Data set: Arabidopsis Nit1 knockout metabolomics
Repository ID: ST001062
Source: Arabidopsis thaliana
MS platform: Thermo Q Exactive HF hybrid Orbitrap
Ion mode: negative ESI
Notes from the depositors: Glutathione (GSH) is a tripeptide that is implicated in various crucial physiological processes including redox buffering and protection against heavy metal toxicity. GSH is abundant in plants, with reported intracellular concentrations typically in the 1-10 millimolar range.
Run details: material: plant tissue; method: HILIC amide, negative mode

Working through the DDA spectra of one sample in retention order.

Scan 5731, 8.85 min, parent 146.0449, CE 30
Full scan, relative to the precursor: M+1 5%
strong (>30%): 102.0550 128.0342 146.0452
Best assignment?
Ion C5H8NO4-, likely [M-H]- of C5H9NO4; structure open. (p = 0.98).
Candidates for C5H9NO4 [M-H]-, with the chance of each: glutamic acid, NC(CCC(=O)O)C(=O)O, p=0.38; threo-beta-Methylaspartic acid, CC(C(=O)O)C(N)C(=O)O, p=0.13; 3-Aminopentanedioic acid, NC(CC(=O)O)CC(=O)O, p=0.08; not listed, p=0.41
Assigned peaks: 102.0550 = C4H8NO2- (loss of CO2); 128.0342 = C5H6NO3- (loss of H2O); 146.0452 = C5H8NO4- precursor

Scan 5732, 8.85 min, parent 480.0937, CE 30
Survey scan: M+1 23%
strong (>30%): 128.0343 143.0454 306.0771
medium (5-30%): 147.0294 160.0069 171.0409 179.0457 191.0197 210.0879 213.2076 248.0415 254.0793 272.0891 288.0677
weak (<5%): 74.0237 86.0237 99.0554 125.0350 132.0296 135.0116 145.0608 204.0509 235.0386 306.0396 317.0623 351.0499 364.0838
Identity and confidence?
Ion C16H22N3O12S-, likely [M-H]- of C16H23N3O12S; structure open. Likely class: Carboxylic acids and derivatives. (p = 0.91).
Candidates for C16H23N3O12S [M-H]-, with the chance of each: NC(CCC(=O)NC(CSC(C(=O)O)C(CC(=O)O)C(=O)O)C(=O)NCC(=O)O)C(=O)O (in silico), p=0.15; NC(CCC(=O)O)C(=O)NC(CSC(C(=O)O)C(CC(=O)O)C(=O)O)C(=O)NCC(=O)O, p=0.05; not listed, p=0.80
Assigned peaks: 86.0237 = C3H4NO2-; 99.0554 = C4H7N2O-; 125.0350 = C5H5N2O2-; 128.0343 = C5H6NO3-; 132.0296 = C4H6NO4-; 143.0454 = C5H7N2O3-; 147.0294 = C5H7O5-; 171.0409 = C6H7N2O4-; 179.0457 = C8H7N2O3-; 191.0197 = C6H7O7-; 364.0838 = C13H18NO11- (loss of C3H4N2OS)

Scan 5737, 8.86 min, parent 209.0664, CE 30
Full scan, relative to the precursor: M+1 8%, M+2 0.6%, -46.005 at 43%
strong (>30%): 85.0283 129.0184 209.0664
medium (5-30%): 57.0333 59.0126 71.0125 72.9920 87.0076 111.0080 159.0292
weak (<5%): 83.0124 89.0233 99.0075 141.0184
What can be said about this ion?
Ion formula C7H13O7-; adduct and structure open. (p = 1.00).
Assigned peaks: 57.0333 = C3H5O- (loss of C4H8O6); 59.0126 = C2H3O2- (loss of C5H10O5); 71.0125 = C3H3O2- (loss of C4H10O5); 72.9920 = C2HO3- (loss of C5H12O4); 83.0124 = C4H3O2- (loss of C3H10O5); 85.0283 = C4H5O2- (loss of C3H8O5); 87.0076 = C3H3O3- (loss of C4H10O4); 89.0233 = C3H5O3- (loss of C4H8O4); 99.0075 = C4H3O3- (loss of C3H10O4); 111.0080 = C5H3O3- (loss of C2H10O4); 129.0184 = C5H5O4- (loss of C2H8O3); 141.0184 = C6H5O4- (loss of CH8O3); 159.0292 = C6H7O5- (loss of CH6O2); 209.0664 = C7H13O7- precursor

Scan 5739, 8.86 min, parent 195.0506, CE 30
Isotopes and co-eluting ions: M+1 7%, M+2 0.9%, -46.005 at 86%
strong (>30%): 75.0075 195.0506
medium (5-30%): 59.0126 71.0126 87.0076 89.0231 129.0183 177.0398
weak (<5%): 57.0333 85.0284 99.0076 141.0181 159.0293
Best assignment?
C6H12O7, [M-H]-: Gluconic acid or an isomer (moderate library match). O=C(O)C(O)C(O)C(O)C(O)CO Isomers are not excluded. Belongs to Organic oxygen compounds > Organooxygen compounds.
Assigned peaks: 57.0333 = C3H5O- (loss of C3H6O6); 59.0126 = C2H3O2- (loss of C4H8O5); 71.0126 = C3H3O2- (loss of C3H8O5); 75.0075 = C2H3O3- (loss of C4H8O4); 85.0284 = C4H5O2- (loss of C2H6O5); 87.0076 = C3H3O3- (loss of C3H8O4); 89.0231 = C3H5O3- (loss of C3H6O4); 99.0076 = C4H3O3- (loss of C2H8O4); 129.0183 = C5H5O4- (loss of CH6O3); 159.0293 = C6H7O5- (loss of 2 H2O); 177.0398 = C6H9O6- (loss of H2O); 195.0506 = C6H11O7- precursor

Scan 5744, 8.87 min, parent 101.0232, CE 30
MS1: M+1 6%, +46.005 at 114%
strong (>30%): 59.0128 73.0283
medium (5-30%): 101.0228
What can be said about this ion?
Ion formula C4H5O3-; adduct and structure open. (p = 0.91).
Assigned peaks: 59.0128 = C2H3O2- (loss of C2H2O); 73.0283 = C3H5O2- (loss of CO); 101.0228 = C4H5O3- precursor

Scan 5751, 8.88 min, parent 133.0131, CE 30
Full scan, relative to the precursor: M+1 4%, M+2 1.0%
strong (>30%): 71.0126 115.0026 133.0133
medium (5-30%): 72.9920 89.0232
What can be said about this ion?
Malic acid, C4H6O5, [M-H]-, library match (level 2). SMILES O=C(O)CC(O)C(=O)O.
Assigned peaks: 71.0126 = C3H3O2- (loss of CH2O3); 72.9920 = C2HO3- (loss of C2H4O2); 89.0232 = C3H5O3- (loss of CO2); 115.0026 = C4H3O4- (loss of H2O); 133.0133 = C4H5O5- precursor

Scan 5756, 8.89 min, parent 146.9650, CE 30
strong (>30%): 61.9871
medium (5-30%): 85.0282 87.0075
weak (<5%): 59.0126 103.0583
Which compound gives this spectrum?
No confident match or formula.

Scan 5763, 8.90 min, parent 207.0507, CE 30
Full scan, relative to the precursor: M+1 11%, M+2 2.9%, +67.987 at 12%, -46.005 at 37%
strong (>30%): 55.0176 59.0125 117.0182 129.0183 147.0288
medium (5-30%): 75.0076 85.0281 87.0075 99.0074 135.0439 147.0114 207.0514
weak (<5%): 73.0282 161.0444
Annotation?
Ion formula C7H11O7-; adduct and structure open. (p = 0.99).
Assigned peaks: 55.0176 = C3H3O- (loss of C4H8O6); 59.0125 = C2H3O2- (loss of C5H8O5); 73.0282 = C3H5O2- (loss of C4H6O5); 75.0076 = C2H3O3- (loss of C5H8O4); 85.0281 = C4H5O2- (loss of C3H6O5); 87.0075 = C3H3O3- (loss of C4H8O4); 99.0074 = C4H3O3- (loss of C3H8O4); 117.0182 = C4H5O4- (loss of C3H6O3); 129.0183 = C5H5O4- (loss of C2H6O3); 147.0288 = C5H7O5- (loss of C2H4O2); 207.0514 = C7H11O7- precursor

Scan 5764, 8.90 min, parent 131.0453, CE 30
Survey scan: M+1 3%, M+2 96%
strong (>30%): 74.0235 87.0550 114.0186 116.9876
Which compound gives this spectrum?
Ion C4H7N2O3-, likely [M-H]- of C4H8N2O3; structure open. (p = 0.91).
Candidates for C4H8N2O3 [M-H]-, with the chance of each: Glycyl-glycine, NCC(=O)NCC(=O)O, p=0.38; not listed, p=0.62
Assigned peaks: 74.0235 = C2H4NO2- (loss of C2H3NO); 87.0550 = C3H7N2O- (loss of CO2); 114.0186 = C4H4NO3- (loss of NH3)

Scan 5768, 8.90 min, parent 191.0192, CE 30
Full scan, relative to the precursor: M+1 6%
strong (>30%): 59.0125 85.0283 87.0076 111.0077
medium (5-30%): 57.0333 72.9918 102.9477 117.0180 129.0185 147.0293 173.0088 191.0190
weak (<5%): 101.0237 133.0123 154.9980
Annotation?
Ion C6H7O7-, likely [M-H]- of C6H8O7; structure open. (p = 0.99).
Candidates for C6H8O7 [M-H]-, with the chance of each: Citric acid, O=C(O)CC(O)(CC(=O)O)C(=O)O, p=0.44; Isocitric acid, O=C(O)CC(C(=O)O)C(O)C(=O)O, p=0.08; 2,3,4,5-tetrahydroxy-6-oxohex-2-enoic acid, O=CC(O)C(O)C(O)=C(O)C(=O)O, p=0.07; not listed, p=0.41
Assigned peaks: 57.0333 = C3H5O- (loss of C3H2O6); 59.0125 = C2H3O2- (loss of C4H4O5); 72.9918 = C2HO3- (loss of C4H6O4); 85.0283 = C4H5O2- (loss of C2H2O5); 87.0076 = C3H3O3- (loss of C3H4O4); 111.0077 = C5H3O3- (loss of CH4O4); 117.0180 = C4H5O4- (loss of C2H2O3); 129.0185 = C5H5O4- (loss of CH2O3); 133.0123 = C4H5O5- (loss of C2H2O2); 147.0293 = C5H7O5- (loss of CO2); 173.0088 = C6H5O6- (loss of H2O); 191.0190 = C6H7O7- precursor

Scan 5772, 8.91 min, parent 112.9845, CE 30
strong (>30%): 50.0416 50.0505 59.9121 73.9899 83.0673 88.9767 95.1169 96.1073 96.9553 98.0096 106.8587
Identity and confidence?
Not annotated.

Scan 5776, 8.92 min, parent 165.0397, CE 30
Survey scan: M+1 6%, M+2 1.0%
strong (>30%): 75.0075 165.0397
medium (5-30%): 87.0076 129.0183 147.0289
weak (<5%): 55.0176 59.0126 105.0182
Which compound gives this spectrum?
Ion formula C5H9O6-; adduct and structure open. Likely class: Organooxygen compounds. (p = 1.00).
Assigned peaks: 59.0126 = C2H3O2- (loss of C3H6O4); 75.0075 = C2H3O3- (loss of C3H6O3); 87.0076 = C3H3O3- (loss of C2H6O3); 129.0183 = C5H5O4- (loss of 2 H2O); 147.0289 = C5H7O5- (loss of H2O); 165.0397 = C5H9O6- precursor

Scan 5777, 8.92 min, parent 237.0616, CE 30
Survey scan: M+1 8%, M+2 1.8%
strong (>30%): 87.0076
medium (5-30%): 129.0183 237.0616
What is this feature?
Ion formula C8H13O8-; adduct and structure open. May be an in-source fragment. (p = 1.00).
Assigned peaks: 87.0076 = C3H3O3- (loss of C5H10O5); 129.0183 = C5H5O4- (loss of C3H8O4); 237.0616 = C8H13O8- precursor

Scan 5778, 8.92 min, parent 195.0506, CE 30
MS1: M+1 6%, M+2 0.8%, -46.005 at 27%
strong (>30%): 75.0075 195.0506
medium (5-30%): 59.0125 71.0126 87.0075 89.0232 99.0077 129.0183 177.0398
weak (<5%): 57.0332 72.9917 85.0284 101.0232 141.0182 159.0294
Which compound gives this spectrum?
Tentative: Gluconic acid (C6H12O7, [M-H]-), O=C(O)C(O)C(O)C(O)C(O)CO, or a close isomer. Regioisomers cannot be ruled out by MS2.
Assigned peaks: 57.0332 = C3H5O- (loss of C3H6O6); 59.0125 = C2H3O2- (loss of C4H8O5); 71.0126 = C3H3O2- (loss of C3H8O5); 72.9917 = C2HO3- (loss of C4H10O4); 75.0075 = C2H3O3- (loss of C4H8O4); 85.0284 = C4H5O2- (loss of C2H6O5); 87.0075 = C3H3O3- (loss of C3H8O4); 89.0232 = C3H5O3- (loss of C3H6O4); 99.0077 = C4H3O3- (loss of C2H8O4); 129.0183 = C5H5O4- (loss of CH6O3); 159.0294 = C6H7O5- (loss of 2 H2O); 177.0398 = C6H9O6- (loss of H2O); 195.0506 = C6H11O7- precursor

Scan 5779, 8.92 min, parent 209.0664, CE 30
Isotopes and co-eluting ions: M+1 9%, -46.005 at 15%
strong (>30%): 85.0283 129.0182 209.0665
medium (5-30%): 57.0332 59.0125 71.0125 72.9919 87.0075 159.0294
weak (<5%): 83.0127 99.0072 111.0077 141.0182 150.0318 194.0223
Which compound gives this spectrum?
Ion formula C7H13O7-; adduct and structure open. (p = 1.00).
Assigned peaks: 57.0332 = C3H5O- (loss of C4H8O6); 59.0125 = C2H3O2- (loss of C5H10O5); 71.0125 = C3H3O2- (loss of C4H10O5); 72.9919 = C2HO3- (loss of C5H12O4); 85.0283 = C4H5O2- (loss of C3H8O5); 87.0075 = C3H3O3- (loss of C4H10O4); 99.0072 = C4H3O3- (loss of C3H10O4); 111.0077 = C5H3O3- (loss of C2H10O4); 129.0182 = C5H5O4- (loss of C2H8O3); 159.0294 = C6H7O5- (loss of CH6O2); 209.0665 = C7H13O7- precursor

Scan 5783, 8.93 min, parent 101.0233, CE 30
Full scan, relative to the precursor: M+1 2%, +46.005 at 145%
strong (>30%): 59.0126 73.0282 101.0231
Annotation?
Ion formula C4H5O3-; adduct and structure open. May be an in-source fragment. (p = 0.91).
Assigned peaks: 59.0126 = C2H3O2- (loss of C2H2O); 73.0282 = C3H5O2- (loss of CO); 101.0231 = C4H5O3- precursor

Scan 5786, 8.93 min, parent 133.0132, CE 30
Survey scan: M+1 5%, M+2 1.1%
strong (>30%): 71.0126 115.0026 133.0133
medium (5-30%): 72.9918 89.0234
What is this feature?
Ion formula C4H5O5-; adduct and structure open. (p = 0.92).
Assigned peaks: 71.0126 = C3H3O2- (loss of CH2O3); 72.9918 = C2HO3- (loss of C2H4O2); 89.0234 = C3H5O3- (loss of CO2); 115.0026 = C4H3O4- (loss of H2O); 133.0133 = C4H5O5- precursor

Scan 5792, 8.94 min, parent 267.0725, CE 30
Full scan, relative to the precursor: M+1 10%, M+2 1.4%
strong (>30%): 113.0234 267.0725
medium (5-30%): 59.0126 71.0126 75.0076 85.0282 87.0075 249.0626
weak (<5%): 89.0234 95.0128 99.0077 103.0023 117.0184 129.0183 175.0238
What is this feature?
Ion C9H15O9-, likely [M-H]- of C9H16O9; structure open. (p = 0.99).
Candidates for C9H16O9 [M-H]-, with the chance of each: O=C(O)C1OC(OCC(O)CO)C(O)C(O)C1O (in silico), p=0.06; O=C(O)C1OC(C(O)C(O)CO)C(O)C(O)C1O, p=0.05; O=C(O)C1OC(OC(CO)CO)C(O)C(O)C1O (in silico), p=0.04; not listed, p=0.85
Assigned peaks: 59.0126 = C2H3O2-; 71.0126 = C3H3O2- (loss of C6H12O7); 75.0076 = C2H3O3- (loss of C7H12O6); 85.0282 = C4H5O2- (loss of C5H10O7); 87.0075 = C3H3O3- (loss of C6H12O6); 89.0234 = C3H5O3- (loss of C6H10O6); 95.0128 = C5H3O2- (loss of C4H12O7); 99.0077 = C4H3O3- (loss of C5H12O6); 103.0023 = C3H3O4- (loss of C6H12O5); 113.0234 = C5H5O3- (loss of C4H10O6); 117.0184 = C4H5O4- (loss of C5H10O5); 129.0183 = C5H5O4- (loss of C4H10O5); 267.0725 = C9H15O9- precursor

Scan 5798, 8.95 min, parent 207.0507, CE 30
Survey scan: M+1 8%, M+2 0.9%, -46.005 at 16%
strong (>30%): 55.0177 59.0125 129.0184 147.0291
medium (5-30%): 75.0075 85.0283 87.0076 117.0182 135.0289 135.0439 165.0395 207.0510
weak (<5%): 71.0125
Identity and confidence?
Level 3: related to the [M+HCOO]- ion of Ribono-1,4-lactone, O=C1OC(CO)C(O)C1O, with +CH2 (+14.0157 Da). So [M+HCOO]- of C6H10O5. Treat the relationship as a lead only.
Assigned peaks: 59.0125 = C2H3O2- (loss of C5H8O5); 71.0125 = C3H3O2- (loss of C4H8O5); 75.0075 = C2H3O3- (loss of C5H8O4); 85.0283 = C4H5O2- (loss of C3H6O5); 129.0184 = C5H5O4- (loss of C2H6O3); 147.0291 = C5H7O5- (loss of C2H4O2); 207.0510 = C7H11O7- precursor

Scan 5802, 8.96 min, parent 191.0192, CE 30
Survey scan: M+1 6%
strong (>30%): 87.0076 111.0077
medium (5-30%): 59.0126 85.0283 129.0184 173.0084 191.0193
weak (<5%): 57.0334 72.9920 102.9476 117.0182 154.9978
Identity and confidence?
[M-H]- of Citric acid (C6H8O7); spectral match. O=C(O)CC(O)(CC(=O)O)C(=O)O.
Assigned peaks: 57.0334 = C3H5O- (loss of C3H2O6); 85.0283 = C4H5O2- (loss of C2H2O5); 87.0076 = C3H3O3- (loss of C3H4O4); 111.0077 = C5H3O3- (loss of CH4O4); 129.0184 = C5H5O4- (loss of CH2O3); 173.0084 = C6H5O6- (loss of H2O); 191.0193 = C6H7O7- precursor

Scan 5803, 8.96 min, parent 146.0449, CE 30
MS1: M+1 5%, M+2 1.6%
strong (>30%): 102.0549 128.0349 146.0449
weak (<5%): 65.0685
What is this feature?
Ion C5H8NO4-, likely [M-H]- of C5H9NO4; structure open. (p = 0.97).
Candidates for C5H9NO4 [M-H]-, with the chance of each: glutamic acid, NC(CCC(=O)O)C(=O)O, p=0.44; threo-beta-Methylaspartic acid, CC(C(=O)O)C(N)C(=O)O, p=0.09; 3-Aminopentanedioic acid, NC(CC(=O)O)CC(=O)O, p=0.07; not listed, p=0.40
Assigned peaks: 102.0549 = C4H8NO2- (loss of CO2); 128.0349 = C5H6NO3- (loss of H2O); 146.0449 = C5H8NO4- precursor

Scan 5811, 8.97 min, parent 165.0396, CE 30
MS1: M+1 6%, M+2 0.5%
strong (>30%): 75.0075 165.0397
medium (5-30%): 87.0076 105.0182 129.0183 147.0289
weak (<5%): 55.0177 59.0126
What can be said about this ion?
Ion formula C5H9O6-; adduct and structure open. Likely class: Organooxygen compounds. (p = 1.00).
Assigned peaks: 75.0075 = C2H3O3- (loss of C3H6O3); 87.0076 = C3H3O3- (loss of C2H6O3); 105.0182 = C3H5O4- (loss of C2H4O2); 129.0183 = C5H5O4- (loss of 2 H2O); 147.0289 = C5H7O5- (loss of H2O); 165.0397 = C5H9O6- precursor
